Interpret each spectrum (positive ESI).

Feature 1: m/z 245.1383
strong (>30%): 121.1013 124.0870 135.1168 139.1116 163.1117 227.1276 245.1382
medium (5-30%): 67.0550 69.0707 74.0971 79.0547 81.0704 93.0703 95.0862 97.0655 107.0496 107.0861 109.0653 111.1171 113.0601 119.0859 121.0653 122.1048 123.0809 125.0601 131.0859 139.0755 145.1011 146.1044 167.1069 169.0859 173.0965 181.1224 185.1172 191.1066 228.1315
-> C12H21O5+; most likely C12H20O5 as [M+H]+. No structure assigned. It comes off at 186 s.
Peak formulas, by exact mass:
- 67.0550 = C5H7+
- 69.0707 = C5H9+
- 79.0547 = C6H7+
- 81.0704 = C6H9+
- 93.0703 = C7H9+
- 95.0862 = C7H11+
- 97.0655 = C6H9O+
- 107.0496 = C7H7O+
- 107.0861 = C8H11+
- 109.0653 = C7H9O+
- 111.1171 = C8H15+
- 113.0601 = C6H9O2+
- 119.0859 = C9H11+
- 121.0653 = C8H9O+
- 121.1013 = C9H13+
- 123.0809 = C8H11O+
- 125.0601 = C7H9O2+
- 131.0859 = C10H11+
- 135.1168 = C10H15+
- 139.0755 = C8H11O2+
- 139.1116 = C9H15O+
- 145.1011 = C11H13+
- 163.1117 = C11H15O+ (loss of CH6O4)
- 167.1069 = C10H15O2+ (loss of C2H6O3)
- 169.0859 = C9H13O3+ (loss of C3H8O2)
- 173.0965 = C12H13O+ (loss of H8O4)
- 181.1224 = C11H17O2+ (loss of CH2O2 + H2O)
- 185.1172 = C10H17O3+ (loss of C2H4O2)
- 191.1066 = C12H15O2+ (loss of 3 H2O)
- 227.1276 = C12H19O4+ (loss of H2O)
- 245.1382 = C12H21O5+ (precursor)
Possible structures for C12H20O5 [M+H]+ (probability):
- 9% Pandangolide 1a, CC1CCCCCC(O)C(=O)C(O)CC(=O)O1
- 5% 6-[5-(carboxymethyl)oxolan-2-yl]hexanoic acid, O=C(O)CCCCCC1CCC(CC(=O)O)O1
- 3% O=C(O)CCCCCCCC1OC(=O)CC1O
- 83% something else

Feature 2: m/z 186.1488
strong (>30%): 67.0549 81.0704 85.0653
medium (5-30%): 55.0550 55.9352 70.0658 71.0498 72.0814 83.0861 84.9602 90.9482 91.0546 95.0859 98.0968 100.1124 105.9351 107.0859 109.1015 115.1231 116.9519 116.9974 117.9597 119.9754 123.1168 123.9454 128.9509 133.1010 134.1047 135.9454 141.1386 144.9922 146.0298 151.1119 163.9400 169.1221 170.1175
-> Ion formula C10H20NO2+; adduct and structure open. It comes off at 189 s.
Peak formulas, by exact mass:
- 55.0550 = C4H7+
- 67.0549 = C5H7+
- 71.0498 = C4H7O+
- 81.0704 = C6H9+
- 83.0861 = C6H11+
- 85.0653 = C5H9O+
- 91.0546 = C7H7+ (loss of C3H13NO2)
- 95.0859 = C7H11+ (loss of C3H9NO2)
- 107.0859 = C8H11+ (loss of C2H9NO2)
- 109.1015 = C8H13+ (loss of C2H7NO2)
- 123.1168 = C9H15+ (loss of CH5NO2)
- 133.1010 = C10H13+ (loss of 2 H2O + NH3)
- 151.1119 = C10H15O+ (loss of H2O + NH3)
- 169.1221 = C10H17O2+ (loss of NH3)
- 170.1175 = C9H16NO2+ (loss of CH4)

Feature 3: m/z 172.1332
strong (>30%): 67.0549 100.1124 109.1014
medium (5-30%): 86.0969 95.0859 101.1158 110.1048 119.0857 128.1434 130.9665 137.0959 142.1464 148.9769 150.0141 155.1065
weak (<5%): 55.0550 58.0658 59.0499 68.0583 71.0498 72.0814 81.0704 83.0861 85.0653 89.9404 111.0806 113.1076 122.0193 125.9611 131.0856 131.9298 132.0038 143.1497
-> Ion formula C9H18NO2+; adduct and structure open. It comes off at 190 s.
Peak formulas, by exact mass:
- 59.0499 = C3H7O+
- 67.0549 = C5H7+
- 81.0704 = C6H9+ (loss of C3H9NO2)
- 83.0861 = C6H11+ (loss of C3H7NO2)
- 95.0859 = C7H11+ (loss of C2H7NO2)
- 109.1014 = C8H13+ (loss of CH5NO2)
- 111.0806 = C7H11O+ (loss of C2H7NO)
- 119.0857 = C9H11+ (loss of 2 H2O + NH3)
- 137.0959 = C9H13O+ (loss of H2O + NH3)
- 155.1065 = C9H15O2+ (loss of NH3)

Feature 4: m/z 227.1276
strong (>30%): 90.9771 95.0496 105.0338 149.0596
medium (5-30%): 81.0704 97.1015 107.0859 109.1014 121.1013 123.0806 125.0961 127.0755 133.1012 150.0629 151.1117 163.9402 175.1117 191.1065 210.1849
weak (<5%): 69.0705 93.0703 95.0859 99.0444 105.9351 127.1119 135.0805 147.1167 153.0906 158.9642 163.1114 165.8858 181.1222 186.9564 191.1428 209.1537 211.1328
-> C12H19O4+; most likely C12H18O4 as [M+H]+. No structure assigned. It comes off at 196 s.
Peak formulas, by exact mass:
- 81.0704 = C6H9+
- 93.0703 = C7H9+
- 95.0496 = C6H7O+
- 95.0859 = C7H11+
- 97.1015 = C7H13+
- 105.0338 = C7H5O+
- 107.0859 = C8H11+
- 109.1014 = C8H13+
- 121.1013 = C9H13+
- 123.0806 = C8H11O+
- 125.0961 = C8H13O+
- 127.0755 = C7H11O2+
- 133.1012 = C10H13+ (loss of C2H6O4)
- 149.0596 = C9H9O2+ (loss of C3H10O2)
- 151.1117 = C10H15O+ (loss of C2H4O3)
- 153.0906 = C9H13O2+ (loss of C3H6O2)
- 191.1065 = C12H15O2+ (loss of 2 H2O)

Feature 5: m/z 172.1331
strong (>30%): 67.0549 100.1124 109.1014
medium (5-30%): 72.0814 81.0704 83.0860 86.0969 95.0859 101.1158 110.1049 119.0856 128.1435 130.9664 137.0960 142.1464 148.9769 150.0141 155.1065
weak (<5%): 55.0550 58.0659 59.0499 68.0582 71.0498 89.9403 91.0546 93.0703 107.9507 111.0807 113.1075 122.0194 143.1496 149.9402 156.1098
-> Ion formula C9H18NO2+; adduct and structure open. It comes off at 201 s.
Peak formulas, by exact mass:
- 67.0549 = C5H7+
- 81.0704 = C6H9+ (loss of C3H9NO2)
- 83.0860 = C6H11+ (loss of C3H7NO2)
- 95.0859 = C7H11+ (loss of C2H7NO2)
- 109.1014 = C8H13+ (loss of CH5NO2)
- 111.0807 = C7H11O+ (loss of C2H7NO)
- 119.0856 = C9H11+ (loss of 2 H2O + NH3)
- 137.0960 = C9H13O+ (loss of H2O + NH3)
- 155.1065 = C9H15O2+ (loss of NH3)

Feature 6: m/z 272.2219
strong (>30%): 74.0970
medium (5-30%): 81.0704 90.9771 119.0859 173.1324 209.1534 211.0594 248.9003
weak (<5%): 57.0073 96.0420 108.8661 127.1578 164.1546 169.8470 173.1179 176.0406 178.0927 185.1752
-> Ion formula C15H30NO3+; adduct and structure open. It comes off at 207 s.
Peak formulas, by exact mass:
- 74.0970 = C4H12N+
- 81.0704 = C6H9+
- 119.0859 = C9H11+
- 173.1179 = C9H17O3+ (loss of C6H13N)
- 173.1324 = C13H17+ (loss of C2H13NO3)
- 209.1534 = C13H21O2+ (loss of C2H9NO)

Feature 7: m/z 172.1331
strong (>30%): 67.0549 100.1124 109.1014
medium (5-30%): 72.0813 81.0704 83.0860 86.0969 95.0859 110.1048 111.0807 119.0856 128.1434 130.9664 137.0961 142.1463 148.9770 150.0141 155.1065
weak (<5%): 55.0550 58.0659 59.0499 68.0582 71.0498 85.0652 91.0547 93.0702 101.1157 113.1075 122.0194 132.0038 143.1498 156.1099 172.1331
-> Ion formula C9H18NO2+; adduct and structure open. It comes off at 211 s.
Peak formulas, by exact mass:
- 59.0499 = C3H7O+
- 67.0549 = C5H7+
- 81.0704 = C6H9+ (loss of C3H9NO2)
- 83.0860 = C6H11+ (loss of C3H7NO2)
- 95.0859 = C7H11+ (loss of C2H7NO2)
- 109.1014 = C8H13+ (loss of CH5NO2)
- 111.0807 = C7H11O+ (loss of C2H7NO)
- 119.0856 = C9H11+ (loss of 2 H2O + NH3)
- 137.0961 = C9H13O+ (loss of H2O + NH3)
- 155.1065 = C9H15O2+ (loss of NH3)
- 172.1331 = C9H18NO2+ (precursor)

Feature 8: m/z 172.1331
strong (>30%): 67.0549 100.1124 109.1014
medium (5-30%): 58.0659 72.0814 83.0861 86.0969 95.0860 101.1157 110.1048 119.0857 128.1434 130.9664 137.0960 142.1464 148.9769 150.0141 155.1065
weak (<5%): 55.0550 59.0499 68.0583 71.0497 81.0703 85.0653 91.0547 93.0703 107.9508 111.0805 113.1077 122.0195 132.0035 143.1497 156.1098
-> Ion formula C9H18NO2+; adduct and structure open. It comes off at 222 s.
Peak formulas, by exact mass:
- 55.0550 = C4H7+
- 59.0499 = C3H7O+
- 67.0549 = C5H7+
- 71.0497 = C4H7O+
- 81.0703 = C6H9+ (loss of C3H9NO2)
- 83.0861 = C6H11+ (loss of C3H7NO2)
- 95.0860 = C7H11+ (loss of C2H7NO2)
- 109.1014 = C8H13+ (loss of CH5NO2)
- 111.0805 = C7H11O+ (loss of C2H7NO)
- 119.0857 = C9H11+ (loss of 2 H2O + NH3)
- 137.0960 = C9H13O+ (loss of H2O + NH3)
- 155.1065 = C9H15O2+ (loss of NH3)

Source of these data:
Species: Homo sapiens
MS platform: Q Exactive
Study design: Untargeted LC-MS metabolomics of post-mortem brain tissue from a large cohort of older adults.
Material: brain tissue
Study: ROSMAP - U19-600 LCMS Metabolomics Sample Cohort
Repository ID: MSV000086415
